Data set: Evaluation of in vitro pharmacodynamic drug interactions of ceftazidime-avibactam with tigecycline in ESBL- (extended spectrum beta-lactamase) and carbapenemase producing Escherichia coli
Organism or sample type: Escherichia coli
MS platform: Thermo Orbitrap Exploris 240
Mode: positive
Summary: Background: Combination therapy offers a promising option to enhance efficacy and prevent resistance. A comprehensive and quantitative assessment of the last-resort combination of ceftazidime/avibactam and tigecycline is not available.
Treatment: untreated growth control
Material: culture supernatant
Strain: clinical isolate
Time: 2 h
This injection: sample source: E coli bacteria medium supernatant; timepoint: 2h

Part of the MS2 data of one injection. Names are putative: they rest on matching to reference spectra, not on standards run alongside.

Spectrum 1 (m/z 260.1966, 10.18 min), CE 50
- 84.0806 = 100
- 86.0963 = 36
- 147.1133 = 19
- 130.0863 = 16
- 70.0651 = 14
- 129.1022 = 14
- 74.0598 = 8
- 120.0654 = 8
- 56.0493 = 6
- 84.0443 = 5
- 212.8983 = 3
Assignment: Likely formula C12H25N3O3 ([M+H]+, ion C12H26N3O3+). Class: Carboxylic acids and derivatives. (p = 0.98).
Annotated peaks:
56.0493 C3H6N+
70.0651 C4H8N+
74.0598 C3H8NO+
84.0443 C4H6NO+
84.0806 C5H10N+
86.0963 C5H12N+
120.0654 C4H10NO3+
129.1022 C6H13N2O+
130.0863 C6H12NO2+
147.1133 C6H15N2O2+

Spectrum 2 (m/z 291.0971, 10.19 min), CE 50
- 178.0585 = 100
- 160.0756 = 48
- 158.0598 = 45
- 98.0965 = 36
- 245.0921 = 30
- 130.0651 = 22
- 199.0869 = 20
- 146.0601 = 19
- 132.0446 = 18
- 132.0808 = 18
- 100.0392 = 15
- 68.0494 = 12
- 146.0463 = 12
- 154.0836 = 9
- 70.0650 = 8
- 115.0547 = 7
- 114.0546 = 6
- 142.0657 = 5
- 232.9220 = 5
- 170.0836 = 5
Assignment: Likely formula C14H14N2O5 ([M+H]+, ion C14H15N2O5+). Class: Carboxylic acids and derivatives. (p = 0.92).
Annotated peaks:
68.0494 C4H6N+
70.0650 C4H8N+
100.0392 C4H6NO2+
114.0546 C5H8NO2+
115.0547 C9H7+
130.0651 C9H8N+
132.0446 C8H6NO+
132.0808 C9H10N+
142.0657 C10H8N+
146.0463 C8H6N2O+•
146.0601 C9H8NO+
158.0598 C10H8NO+
160.0756 C10H10NO+
199.0869 C12H11N2O+
245.0921 C13H13N2O3+

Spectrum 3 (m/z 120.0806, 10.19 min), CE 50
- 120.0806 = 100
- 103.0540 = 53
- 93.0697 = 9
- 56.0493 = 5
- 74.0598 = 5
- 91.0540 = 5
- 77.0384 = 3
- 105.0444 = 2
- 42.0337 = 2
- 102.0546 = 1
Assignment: Composition C8H10N+; not identified further. (p = 1.00).
Annotated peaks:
56.0493 C3H6N+
77.0384 C6H5+
91.0540 C7H7+
93.0697 C7H9+
103.0540 C8H7+
120.0806 precursor

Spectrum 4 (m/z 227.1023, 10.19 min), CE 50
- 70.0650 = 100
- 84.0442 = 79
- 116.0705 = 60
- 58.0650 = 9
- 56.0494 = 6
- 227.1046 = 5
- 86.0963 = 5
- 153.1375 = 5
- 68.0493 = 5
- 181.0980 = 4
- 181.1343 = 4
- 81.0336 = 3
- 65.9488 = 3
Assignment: Level 2: PyroGlu-Pro | C10H14N2O4 | [M+H]+ | O=C1CCC(C(=O)N2CCCC2C(=O)O)N1 Isomers are not excluded.
Annotated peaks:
56.0494 C3H6N+
70.0650 C4H8N+ pyrrolinium (proline/pyrrolidine immonium)
84.0442 C4H6NO+ (*C1CCC(=O)N1)
116.0705 C5H10NO2+
227.1046 precursor

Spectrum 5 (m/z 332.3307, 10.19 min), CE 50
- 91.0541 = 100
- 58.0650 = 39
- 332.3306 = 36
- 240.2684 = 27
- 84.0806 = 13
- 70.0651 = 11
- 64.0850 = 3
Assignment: Composition C23H42N+; not identified further. Class: Benzene and substituted derivatives. (p = 1.00).
Annotated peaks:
58.0650 C3H8N+
70.0651 C4H8N+
84.0806 C5H10N+
91.0541 C7H7+
240.2684 C16H34N+
332.3306 precursor

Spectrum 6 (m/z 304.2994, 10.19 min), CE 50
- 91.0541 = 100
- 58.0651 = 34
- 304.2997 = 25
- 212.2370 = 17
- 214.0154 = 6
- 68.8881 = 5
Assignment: Benzododecinium, CCCCCCCCCCCC[N+](C)(C)Cc1ccccc1 or a close isomer (C21H38N, [M]+). Class: Benzene and substituted derivatives. (p = 0.97).
Candidates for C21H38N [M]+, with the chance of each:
Benzododecinium, CCCCCCCCCCCC[N+](C)(C)Cc1ccccc1: 0.97
none of these: 0.03
Annotated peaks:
58.0651 C3H8N+
91.0541 C7H7+
212.2370 C14H30N+
304.2997 precursor

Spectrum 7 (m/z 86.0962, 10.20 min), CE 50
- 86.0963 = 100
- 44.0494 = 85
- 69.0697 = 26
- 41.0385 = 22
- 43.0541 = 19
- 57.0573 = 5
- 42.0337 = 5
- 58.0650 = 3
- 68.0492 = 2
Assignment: Composition C5H12N+; not identified further. (p = 1.00).
Annotated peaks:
41.0385 C3H5+
42.0337 C2H4N+
43.0541 C3H7+
44.0494 C2H6N+
69.0697 C5H9+
86.0963 precursor

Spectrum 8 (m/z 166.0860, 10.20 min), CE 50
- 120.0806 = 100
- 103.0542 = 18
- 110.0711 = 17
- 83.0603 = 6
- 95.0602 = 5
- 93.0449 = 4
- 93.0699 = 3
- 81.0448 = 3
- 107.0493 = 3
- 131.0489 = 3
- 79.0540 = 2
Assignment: Composition C9H12NO2+; not identified further. (p = 1.00).
Annotated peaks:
103.0542 C8H7+
120.0806 C8H10N+

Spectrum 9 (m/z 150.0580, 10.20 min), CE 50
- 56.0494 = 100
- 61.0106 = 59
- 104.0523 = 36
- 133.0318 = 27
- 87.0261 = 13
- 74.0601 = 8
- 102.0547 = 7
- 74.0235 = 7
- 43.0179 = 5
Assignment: Neutral formula C5H11NO2S ([M+H]+); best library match Methionine, SMILES CSCCC(N)C(=O)O.
Annotated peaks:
56.0494 C3H6N+
61.0106 C2H5S+
74.0235 C2H4NO2+
74.0601 C3H8NO+
87.0261 C4H7S+
102.0547 C4H8NO2+
104.0523 C4H10NS+
133.0318 C5H9O2S+

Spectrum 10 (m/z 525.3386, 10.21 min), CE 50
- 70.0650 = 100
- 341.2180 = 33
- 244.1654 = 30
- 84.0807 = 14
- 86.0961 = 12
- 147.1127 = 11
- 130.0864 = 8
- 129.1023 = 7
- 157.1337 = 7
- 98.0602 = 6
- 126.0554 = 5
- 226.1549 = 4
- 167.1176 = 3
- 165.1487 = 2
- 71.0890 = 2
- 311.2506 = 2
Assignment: Likely formula C25H44N6O6 ([M+H]+, ion C25H45N6O6+). Class: Polypeptides. (p = 1.00).
Candidates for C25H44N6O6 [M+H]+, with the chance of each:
CCC(C)C(NC(=O)C(C)N)C(=O)N1CCCC1C(=O)N1CCCC1C(=O)NC(CCCCN)C(=O)O (in silico): 0.15
CC(C)CC(NC(=O)C(C)N)C(=O)N1CCCC1C(=O)N1CCCC1C(=O)NC(CCCCN)C(=O)O (in silico): 0.09
none of these: 0.76
Annotated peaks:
70.0650 C4H8N+
84.0807 C5H10N+
86.0961 C5H12N+
98.0602 C5H8NO+
126.0554 C6H8NO2+
129.1023 C6H13N2O+
130.0864 C6H12NO2+
147.1127 C6H15N2O2+
157.1337 C8H17N2O+
244.1654 C11H22N3O3+
341.2180 C16H29N4O4+

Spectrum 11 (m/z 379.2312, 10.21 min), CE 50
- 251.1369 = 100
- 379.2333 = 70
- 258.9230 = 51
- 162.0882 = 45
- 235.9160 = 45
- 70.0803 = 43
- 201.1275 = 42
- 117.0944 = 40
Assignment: No annotation.

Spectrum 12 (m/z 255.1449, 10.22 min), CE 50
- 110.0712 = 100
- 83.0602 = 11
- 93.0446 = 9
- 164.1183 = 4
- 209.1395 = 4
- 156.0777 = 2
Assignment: C11H18N4O3, [M+H]+: histidyl-dl-valine or an isomer (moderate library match). CC(C)C(NC(=O)C(N)Cc1cnc[nH]1)C(=O)O.
Annotated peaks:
83.0602 C4H7N2+
93.0446 C5H5N2+
110.0712 C5H8N3+
164.1183 C9H14N3+
209.1395 C10H17N4O+

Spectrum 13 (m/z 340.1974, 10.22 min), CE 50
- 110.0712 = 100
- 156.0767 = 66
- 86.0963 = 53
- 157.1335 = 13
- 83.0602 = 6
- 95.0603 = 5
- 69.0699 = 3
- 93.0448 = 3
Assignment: Likely formula C15H25N5O4 ([M+H]+, ion C15H26N5O4+). Class: Polypeptides. (p = 1.00).
Candidates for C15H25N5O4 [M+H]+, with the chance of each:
CCC(C)C(NC(=O)C(C)N)C(=O)NC(Cc1cnc[nH]1)C(=O)O: 0.46
CC(C)CC(NC(=O)C(C)N)C(=O)NC(Cc1cnc[nH]1)C(=O)O: 0.05
none of these: 0.49
Annotated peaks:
83.0602 C4H7N2+
86.0963 C5H12N+
95.0603 C5H7N2+
110.0712 C5H8N3+
156.0767 C6H10N3O2+
157.1335 C8H17N2O+

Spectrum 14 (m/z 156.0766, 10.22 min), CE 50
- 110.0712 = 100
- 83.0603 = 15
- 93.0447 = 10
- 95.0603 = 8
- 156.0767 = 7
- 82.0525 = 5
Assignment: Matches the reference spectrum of histidine. Formula C6H9N3O2, ion [M+H]+, structure NC(Cc1cnc[nH]1)C(=O)O. (Organic acids and derivatives > Carboxylic acids and derivatives) Co-elutes with 13, which gives this ion as a fragment: possibly formed in the source.
Annotated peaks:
83.0603 C4H7N2+ (*Cc1cnc[nH]1)
93.0447 C5H5N2+
95.0603 C5H7N2+
110.0712 C5H8N3+ histidine immonium
156.0767 precursor

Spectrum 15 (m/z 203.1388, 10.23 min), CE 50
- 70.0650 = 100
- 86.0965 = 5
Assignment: Composition C9H19N2O3+; not identified further. (p = 0.99).
Annotated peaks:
70.0650 C4H8N+
86.0965 C5H12N+

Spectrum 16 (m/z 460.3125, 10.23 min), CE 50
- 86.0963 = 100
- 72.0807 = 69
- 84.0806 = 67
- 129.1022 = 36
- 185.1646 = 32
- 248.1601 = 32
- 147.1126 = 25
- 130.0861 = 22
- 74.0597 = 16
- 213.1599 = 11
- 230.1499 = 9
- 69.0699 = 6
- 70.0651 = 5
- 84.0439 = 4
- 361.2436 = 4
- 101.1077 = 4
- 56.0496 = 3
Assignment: Likely formula C21H41N5O6 ([M+H]+, ion C21H42N5O6+). (p = 1.00).
Candidates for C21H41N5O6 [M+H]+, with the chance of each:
CCC(C)C(NC(=O)C(N)C(C)C)C(=O)NC(C(=O)NC(CCCCN)C(=O)O)C(C)O (in silico): 0.14
none of these: 0.86
Annotated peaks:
69.0699 C5H9+
70.0651 C4H8N+
72.0807 C4H10N+
74.0597 C3H8NO+
84.0439 C4H6NO+
84.0806 C5H10N+
86.0963 C5H12N+
129.1022 C6H13N2O+
130.0861 C6H12NO2+
147.1126 C6H15N2O2+
185.1646 C10H21N2O+
213.1599 C11H21N2O2+
230.1499 C10H20N3O3+
248.1601 C10H22N3O4+
361.2436 C16H33N4O5+

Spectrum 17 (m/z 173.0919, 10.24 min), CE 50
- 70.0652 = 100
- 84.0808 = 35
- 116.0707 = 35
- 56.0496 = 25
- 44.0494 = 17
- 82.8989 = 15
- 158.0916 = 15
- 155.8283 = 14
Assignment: Glycyl-L-proline, NCC(=O)N1CCCC1C(=O)O or a close isomer (C7H12N2O3, [M+H]+). Class: Carboxylic acids and derivatives. (p = 0.90).
Candidates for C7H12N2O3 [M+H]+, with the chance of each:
Glycyl-L-proline, NCC(=O)N1CCCC1C(=O)O: 0.90
none of these: 0.10
Annotated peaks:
44.0494 C2H6N+
56.0496 C3H6N+
70.0652 C4H8N+
84.0808 C5H10N+
116.0707 C5H10NO2+

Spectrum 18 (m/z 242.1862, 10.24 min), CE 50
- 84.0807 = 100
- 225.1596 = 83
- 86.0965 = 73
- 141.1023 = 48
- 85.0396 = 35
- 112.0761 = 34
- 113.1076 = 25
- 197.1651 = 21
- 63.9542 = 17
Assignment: Likely formula C12H23N3O2 ([M+H]+, ion C12H24N3O2+). (p = 0.74).
Candidates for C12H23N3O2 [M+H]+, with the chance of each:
3-(4-aminobutyl)-6-(2-methylpropyl)piperazine-2,5-dione, CC(C)CC1NC(=O)C(CCCCN)NC1=O: 0.34
3-(4-aminobutyl)-6-[(2S)-butan-2-yl]piperazine-2,5-dione, CCC(C)C1NC(=O)C(CCCCN)NC1=O (in silico): 0.12
none of these: 0.54
Annotated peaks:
84.0807 C5H10N+
85.0396 C3H5N2O+
86.0965 C5H12N+
112.0761 C6H10NO+
113.1076 C6H13N2+
141.1023 C7H13N2O+
197.1651 C11H21N2O+
225.1596 C12H21N2O2+

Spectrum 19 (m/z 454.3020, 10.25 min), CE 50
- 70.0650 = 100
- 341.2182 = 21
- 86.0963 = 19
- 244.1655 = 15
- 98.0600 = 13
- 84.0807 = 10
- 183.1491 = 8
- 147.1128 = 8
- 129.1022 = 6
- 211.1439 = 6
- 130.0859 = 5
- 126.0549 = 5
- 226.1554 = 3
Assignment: Likely formula C22H39N5O5 ([M+H]+, ion C22H40N5O5+). Class: Polypeptides. (p = 1.00).
Candidates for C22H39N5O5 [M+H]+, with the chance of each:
CCC(C)C(N)C(=O)N1CCCC1C(=O)N1CCCC1C(=O)NC(CCCCN)C(=O)O (in silico): 0.20
none of these: 0.80
Annotated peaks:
70.0650 C4H8N+
84.0807 C5H10N+
86.0963 C5H12N+
98.0600 C5H8NO+
126.0549 C6H8NO2+
129.1022 C6H13N2O+
130.0859 C6H12NO2+
147.1128 C6H15N2O2+
183.1491 C10H19N2O+
211.1439 C11H19N2O2+
244.1655 C11H22N3O3+
341.2182 C16H29N4O4+

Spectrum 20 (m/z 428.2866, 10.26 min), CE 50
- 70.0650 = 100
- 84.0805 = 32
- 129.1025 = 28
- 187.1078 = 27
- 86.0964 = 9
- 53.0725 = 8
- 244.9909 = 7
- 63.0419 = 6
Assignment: Likely formula C20H37N5O5 ([M+H]+, ion C20H38N5O5+). Class: Polypeptides. (p = 0.99).
Annotated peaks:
70.0650 C4H8N+
84.0805 C5H10N+
86.0964 C5H12N+
129.1025 C6H13N2O+
187.1078 C8H15N2O3+
